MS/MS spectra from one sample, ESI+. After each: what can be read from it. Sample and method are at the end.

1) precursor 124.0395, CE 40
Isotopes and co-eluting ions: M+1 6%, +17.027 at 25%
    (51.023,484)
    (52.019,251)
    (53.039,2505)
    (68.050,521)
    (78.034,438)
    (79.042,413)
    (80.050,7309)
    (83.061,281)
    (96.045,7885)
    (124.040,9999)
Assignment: C6H5NO2, seen as [M+H]+. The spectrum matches nicotinic acid, O=C(O)c1cccnc1 (MSI level 2). Alternative with the same formula: Isonicotinic acid (O=C(O)c1ccncc1). Class: Pyridines and derivatives. Eluted at 12.4 min.
Annotated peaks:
124.040: precursor
96.045: C5H6NO+
80.050: C5H6N+
78.034: C5H4N+
68.050: C4H6N+
53.039: C4H5+
52.019: C3H2N+

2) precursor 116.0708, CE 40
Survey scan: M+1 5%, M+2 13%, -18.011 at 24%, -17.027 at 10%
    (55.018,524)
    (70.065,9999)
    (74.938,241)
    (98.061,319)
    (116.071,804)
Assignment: Ion C5H10NO2+, likely [M+H]+ of C5H9NO2; structure open. Eluted at 12.5 min.
Structure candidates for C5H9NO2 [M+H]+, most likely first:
0.48 Proline, O=C(O)C1CCCN1
0.06 4-iminopentanoic acid, CC(=N)CCC(=O)O
0.46 other
Annotated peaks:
116.071: precursor
70.065: C4H8N+
55.018: C3H3O+

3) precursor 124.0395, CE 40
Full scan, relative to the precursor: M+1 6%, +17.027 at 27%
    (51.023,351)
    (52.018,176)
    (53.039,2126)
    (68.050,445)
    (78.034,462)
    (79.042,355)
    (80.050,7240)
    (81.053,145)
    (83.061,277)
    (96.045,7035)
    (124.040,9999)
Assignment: [M+H]+, C6H5NO2, O=C(O)c1cccnc1, nicotinic acid [level 2] Could also be Isonicotinic acid (O=C(O)c1ccncc1). Class: Organoheterocyclic compounds > Pyridines and derivatives. Eluted at 12.5 min.
Annotated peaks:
124.040: precursor
96.045: C5H6NO+
80.050: C5H6N+
78.034: C5H4N+
68.050: C4H6N+
53.039: C4H5+
52.018: C3H2N+

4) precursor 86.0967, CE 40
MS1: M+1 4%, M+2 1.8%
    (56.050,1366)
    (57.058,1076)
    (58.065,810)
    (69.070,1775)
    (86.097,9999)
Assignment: Composition C5H12N+; not identified further. May be an in-source fragment. Eluted at 12.3 min.
Annotated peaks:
86.097: precursor
69.070: C5H9+
58.065: C3H8N+
56.050: C3H6N+

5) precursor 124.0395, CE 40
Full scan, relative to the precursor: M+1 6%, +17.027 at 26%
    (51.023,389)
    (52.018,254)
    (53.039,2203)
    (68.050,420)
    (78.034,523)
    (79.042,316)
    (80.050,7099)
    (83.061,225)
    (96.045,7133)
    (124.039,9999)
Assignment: [M+H]+ of nicotinic acid (C6H5NO2); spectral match. O=C(O)c1cccnc1 The isomer Isonicotinic acid (O=C(O)c1ccncc1) fits about as well. (Organoheterocyclic compounds > Pyridines and derivatives). Eluted at 12.3 min.
Annotated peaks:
124.039: precursor
96.045: C5H6NO+
80.050: C5H6N+
78.034: C5H4N+
68.050: C4H6N+
53.039: C4H5+
52.018: C3H2N+

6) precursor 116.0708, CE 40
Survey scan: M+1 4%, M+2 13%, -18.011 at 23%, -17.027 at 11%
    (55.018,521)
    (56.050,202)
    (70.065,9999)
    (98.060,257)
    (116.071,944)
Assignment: Ion C5H10NO2+, likely [M+H]+ of C5H9NO2; structure open. Eluted at 12.2 min.
Structure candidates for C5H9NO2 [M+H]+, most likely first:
0.48 Proline, O=C(O)C1CCCN1
0.06 4-iminopentanoic acid, CC(=N)CCC(=O)O
0.46 other
Annotated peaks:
116.071: precursor
70.065: C4H8N+
55.018: C3H3O+

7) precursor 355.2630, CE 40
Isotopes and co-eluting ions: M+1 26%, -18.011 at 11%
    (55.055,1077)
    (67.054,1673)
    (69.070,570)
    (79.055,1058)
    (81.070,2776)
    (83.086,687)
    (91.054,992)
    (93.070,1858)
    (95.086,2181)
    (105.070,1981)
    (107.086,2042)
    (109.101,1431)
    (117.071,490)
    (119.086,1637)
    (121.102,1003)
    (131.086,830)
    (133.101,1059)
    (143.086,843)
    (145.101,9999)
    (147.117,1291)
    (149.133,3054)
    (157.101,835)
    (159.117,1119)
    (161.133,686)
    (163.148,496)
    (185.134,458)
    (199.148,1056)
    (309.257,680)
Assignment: Composition C24H35O2+; not identified further. Likely class: Steroids and steroid derivatives. Eluted at 12.6 min.
Annotated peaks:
199.148: C15H19+
185.134: C14H17+
163.148: C12H19+
161.133: C12H17+
159.117: C12H15+
157.101: C12H13+
149.133: C11H17+
147.117: C11H15+
145.101: C11H13+
143.086: C11H11+
133.101: C10H13+
131.086: C10H11+
121.102: C9H13+
119.086: C9H11+
117.071: C9H9+
109.101: C8H13+
107.086: C8H11+
105.070: C8H9+
95.086: C7H11+
93.070: C7H9+
91.054: C7H7+
83.086: C6H11+
81.070: C6H9+
79.055: C6H7+
69.070: C5H9+
67.054: C5H7+
55.055: C4H7+

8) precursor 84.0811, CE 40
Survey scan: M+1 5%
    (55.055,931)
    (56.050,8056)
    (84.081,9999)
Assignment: Composition C5H10N+; not identified further. Eluted at 12.5 min.
Annotated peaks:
84.081: precursor
56.050: C3H6N+
55.055: C4H7+

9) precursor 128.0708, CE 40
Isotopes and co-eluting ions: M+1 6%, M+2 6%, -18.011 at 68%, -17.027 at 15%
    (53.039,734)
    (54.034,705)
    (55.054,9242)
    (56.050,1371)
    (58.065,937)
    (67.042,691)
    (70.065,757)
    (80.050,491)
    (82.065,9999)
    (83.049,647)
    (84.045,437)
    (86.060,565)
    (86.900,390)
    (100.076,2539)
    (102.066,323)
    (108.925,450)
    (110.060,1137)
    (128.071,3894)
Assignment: Composition C6H10NO2+; not identified further. Eluted at 12.5 min.
Annotated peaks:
128.071: precursor
110.060: C6H8NO+
100.076: C5H10NO+
86.060: C4H8NO+
84.045: C4H6NO+
83.049: C5H7O+
82.065: C5H8N+
80.050: C5H6N+
70.065: C4H8N+
58.065: C3H8N+
56.050: C3H6N+
55.054: C4H7+
54.034: C3H4N+
53.039: C4H5+

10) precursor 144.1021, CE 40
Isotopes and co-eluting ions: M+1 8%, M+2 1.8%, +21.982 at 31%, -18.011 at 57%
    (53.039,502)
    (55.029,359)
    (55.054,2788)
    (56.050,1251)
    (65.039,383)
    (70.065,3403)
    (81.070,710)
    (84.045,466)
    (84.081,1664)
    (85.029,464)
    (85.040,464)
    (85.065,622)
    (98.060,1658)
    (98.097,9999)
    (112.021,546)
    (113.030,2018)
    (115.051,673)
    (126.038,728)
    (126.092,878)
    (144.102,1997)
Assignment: Composition C7H14NO2+; not identified further. Eluted at 12.2 min.
Annotated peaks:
144.102: precursor
126.092: C7H12NO+
98.097: C6H12N+
98.060: C5H8NO+
85.065: C5H9O+
85.029: C4H5O2+
84.081: C5H10N+
84.045: C4H6NO+
81.070: C6H9+
70.065: C4H8N+
56.050: C3H6N+
55.054: C4H7+
53.039: C4H5+

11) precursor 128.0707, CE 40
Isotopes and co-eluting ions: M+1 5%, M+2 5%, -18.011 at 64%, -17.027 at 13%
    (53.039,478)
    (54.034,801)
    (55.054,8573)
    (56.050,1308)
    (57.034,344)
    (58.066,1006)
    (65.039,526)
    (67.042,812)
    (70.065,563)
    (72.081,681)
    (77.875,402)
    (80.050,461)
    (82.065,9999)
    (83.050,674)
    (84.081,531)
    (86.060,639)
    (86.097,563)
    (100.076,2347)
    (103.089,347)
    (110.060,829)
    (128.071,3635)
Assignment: Composition C6H10NO2+; not identified further. Eluted at 12.3 min.
Annotated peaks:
128.071: precursor
110.060: C6H8NO+
100.076: C5H10NO+
86.060: C4H8NO+
84.081: C5H10N+
83.050: C5H7O+
82.065: C5H8N+
80.050: C5H6N+
72.081: C4H10N+
70.065: C4H8N+
65.039: C5H5+
58.066: C3H8N+
56.050: C3H6N+
55.054: C4H7+
54.034: C3H4N+
53.039: C4H5+

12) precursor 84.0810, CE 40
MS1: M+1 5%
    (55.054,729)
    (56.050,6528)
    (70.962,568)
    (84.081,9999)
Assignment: Composition C5H10N+; not identified further. Eluted at 12.3 min.
Annotated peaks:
84.081: precursor
56.050: C3H6N+
55.054: C4H7+

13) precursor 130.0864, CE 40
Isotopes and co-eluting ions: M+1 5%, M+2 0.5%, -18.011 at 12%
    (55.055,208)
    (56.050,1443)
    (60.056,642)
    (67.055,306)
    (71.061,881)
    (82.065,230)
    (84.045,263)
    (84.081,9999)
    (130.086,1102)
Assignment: Ion C6H12NO2+, likely [M+H]+ of C6H11NO2; structure open. Likely class: Carboxylic acids and derivatives. Eluted at 12.6 min.
Structure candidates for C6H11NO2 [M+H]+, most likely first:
0.38 Pipecolic acid, O=C(O)C1CCCCN1
0.04 cycloleucine, NC1(C(=O)O)CCCC1
0.04 N-Methyl-L-proline, CN1CCCC1C(=O)O
0.54 other
Annotated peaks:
130.086: precursor
84.081: C5H10N+
56.050: C3H6N+

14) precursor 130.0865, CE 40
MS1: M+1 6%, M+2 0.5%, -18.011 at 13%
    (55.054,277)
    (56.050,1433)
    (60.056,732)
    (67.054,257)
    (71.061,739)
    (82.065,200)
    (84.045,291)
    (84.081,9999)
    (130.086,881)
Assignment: Ion C6H12NO2+, likely [M+H]+ of C6H11NO2; structure open. Likely class: Carboxylic acids and derivatives. Eluted at 12.3 min.
Structure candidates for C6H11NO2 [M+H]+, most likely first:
0.38 Pipecolic acid, O=C(O)C1CCCCN1
0.04 cycloleucine, NC1(C(=O)O)CCCC1
0.04 N-Methyl-L-proline, CN1CCCC1C(=O)O
0.54 other
Annotated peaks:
130.086: precursor
84.081: C5H10N+
56.050: C3H6N+

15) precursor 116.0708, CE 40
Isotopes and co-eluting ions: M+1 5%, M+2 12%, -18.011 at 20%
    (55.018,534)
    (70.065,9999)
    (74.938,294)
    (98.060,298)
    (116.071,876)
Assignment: Ion C5H10NO2+, likely [M+H]+ of C5H9NO2; structure open. Eluted at 12.6 min.
Structure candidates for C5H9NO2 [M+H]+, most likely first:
0.48 Proline, O=C(O)C1CCCN1
0.06 4-iminopentanoic acid, CC(=N)CCC(=O)O
0.46 other
Annotated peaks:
116.071: precursor
70.065: C4H8N+
55.018: C3H3O+

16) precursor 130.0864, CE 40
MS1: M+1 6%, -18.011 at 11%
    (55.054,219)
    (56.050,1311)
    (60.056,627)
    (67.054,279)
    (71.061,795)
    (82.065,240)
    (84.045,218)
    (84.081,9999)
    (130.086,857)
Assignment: Ion C6H12NO2+, likely [M+H]+ of C6H11NO2; structure open. Likely class: Carboxylic acids and derivatives. Eluted at 12.4 min.
Structure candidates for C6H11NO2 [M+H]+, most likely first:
0.38 Pipecolic acid, O=C(O)C1CCCCN1
0.04 cycloleucine, NC1(C(=O)O)CCCC1
0.04 N-Methyl-L-proline, CN1CCCC1C(=O)O
0.54 other
Annotated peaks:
130.086: precursor
84.081: C5H10N+
56.050: C3H6N+

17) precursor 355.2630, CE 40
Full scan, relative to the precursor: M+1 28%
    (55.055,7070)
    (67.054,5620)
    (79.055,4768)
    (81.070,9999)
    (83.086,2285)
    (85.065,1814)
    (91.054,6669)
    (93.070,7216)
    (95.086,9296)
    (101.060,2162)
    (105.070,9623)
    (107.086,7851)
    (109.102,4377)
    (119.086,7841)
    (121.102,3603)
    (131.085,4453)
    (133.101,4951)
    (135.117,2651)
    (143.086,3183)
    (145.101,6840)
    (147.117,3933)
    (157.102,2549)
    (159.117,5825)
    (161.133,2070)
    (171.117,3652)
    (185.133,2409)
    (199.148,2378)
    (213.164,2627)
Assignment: Composition C24H35O2+; not identified further. Likely class: Steroids and steroid derivatives. Eluted at 12.3 min.
Structure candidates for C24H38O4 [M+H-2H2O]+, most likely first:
0.17 Apocholic acid, CC(CCC(=O)O)C1CCC2=C3CCC4CC(O)CCC4(C)C3CC(O)C21C
0.11 CC(CCC(=O)O)C1CCC2C3C(O)CC4CCC=CC4(C)C3CC(O)C12C
0.72 other
Annotated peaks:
213.164: C16H21+
199.148: C15H19+
185.133: C14H17+
171.117: C13H15+
161.133: C12H17+
159.117: C12H15+
157.102: C12H13+
147.117: C11H15+
145.101: C11H13+
143.086: C11H11+
135.117: C10H15+
133.101: C10H13+
131.085: C10H11+
121.102: C9H13+
119.086: C9H11+
109.102: C8H13+
107.086: C8H11+
105.070: C8H9+
101.060: C5H9O2+
95.086: C7H11+
93.070: C7H9+
91.054: C7H7+
85.065: C5H9O+
83.086: C6H11+
81.070: C6H9+
79.055: C6H7+
67.054: C5H7+
55.055: C4H7+

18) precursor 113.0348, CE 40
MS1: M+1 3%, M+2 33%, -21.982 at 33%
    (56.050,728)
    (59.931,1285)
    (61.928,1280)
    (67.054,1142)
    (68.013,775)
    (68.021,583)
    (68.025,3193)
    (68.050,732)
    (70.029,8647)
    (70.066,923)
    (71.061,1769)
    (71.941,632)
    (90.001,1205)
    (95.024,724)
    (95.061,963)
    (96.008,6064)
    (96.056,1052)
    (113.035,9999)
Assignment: Ion C4H5N2O2+, likely [M+H]+ of C4H4N2O2; structure open. Eluted at 12.2 min.
Structure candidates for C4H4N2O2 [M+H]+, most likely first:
0.49 Uracil, O=c1cc[nH]c(=O)[nH]1
0.06 4-iminooxazin-3-one, N=c1cco[nH]c1=O
0.45 other
Annotated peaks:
113.035: precursor
96.008: C4H2NO2+
95.024: C4H3N2O+
70.029: C3H4NO+
68.013: C3H2NO+

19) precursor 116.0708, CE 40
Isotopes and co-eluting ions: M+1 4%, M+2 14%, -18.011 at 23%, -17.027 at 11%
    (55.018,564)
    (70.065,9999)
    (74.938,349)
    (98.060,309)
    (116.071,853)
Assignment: Ion C5H10NO2+, likely [M+H]+ of C5H9NO2; structure open. Eluted at 12.3 min.
Structure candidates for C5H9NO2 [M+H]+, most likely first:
0.48 Proline, O=C(O)C1CCCN1
0.06 4-iminopentanoic acid, CC(=N)CCC(=O)O
0.46 other
Annotated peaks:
116.071: precursor
70.065: C4H8N+
55.018: C3H3O+

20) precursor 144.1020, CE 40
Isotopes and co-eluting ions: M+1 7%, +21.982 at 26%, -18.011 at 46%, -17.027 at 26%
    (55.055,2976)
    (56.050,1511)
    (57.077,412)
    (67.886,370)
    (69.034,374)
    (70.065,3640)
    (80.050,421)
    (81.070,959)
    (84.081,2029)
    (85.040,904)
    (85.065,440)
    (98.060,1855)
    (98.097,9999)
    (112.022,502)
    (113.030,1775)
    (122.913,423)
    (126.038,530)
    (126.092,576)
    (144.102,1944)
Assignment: Composition C7H14NO2+; not identified further. Eluted at 12.5 min.
Annotated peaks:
144.102: precursor
126.092: C7H12NO+
98.097: C6H12N+
98.060: C5H8NO+
85.065: C5H9O+
84.081: C5H10N+
81.070: C6H9+
80.050: C5H6N+
70.065: C4H8N+
56.050: C3H6N+
55.055: C4H7+

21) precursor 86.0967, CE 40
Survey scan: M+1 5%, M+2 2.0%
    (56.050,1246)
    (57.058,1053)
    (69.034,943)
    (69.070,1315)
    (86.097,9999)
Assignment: Composition C5H12N+; not identified further. May be an in-source fragment. Eluted at 12.4 min.
Annotated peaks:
86.097: precursor
69.070: C5H9+
56.050: C3H6N+

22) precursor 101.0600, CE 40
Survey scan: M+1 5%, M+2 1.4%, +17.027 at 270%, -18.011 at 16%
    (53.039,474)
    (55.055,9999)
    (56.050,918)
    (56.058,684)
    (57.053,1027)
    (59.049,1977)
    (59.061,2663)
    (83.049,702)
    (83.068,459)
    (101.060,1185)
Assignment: Composition C5H9O2+; not identified further. Possibly an in-source product of scan 17. Eluted at 12.4 min.
Annotated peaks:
101.060: precursor
83.049: C5H7O+
59.049: C3H7O+
55.055: C4H7+
53.039: C4H5+

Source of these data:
Organism: Homo sapiens
Mass spectrometer: Thermo Fusion Tribrid Orbitrap
Material: feces
Extract: 80% methanol with 0.1% formic acid
Sample metadata: chromatography: Reversed phase; BEH C18 column (2.1 × 100 mm, 1.7 µm particle size; ); treatment: defined diet
Study: Global profiling for human feces
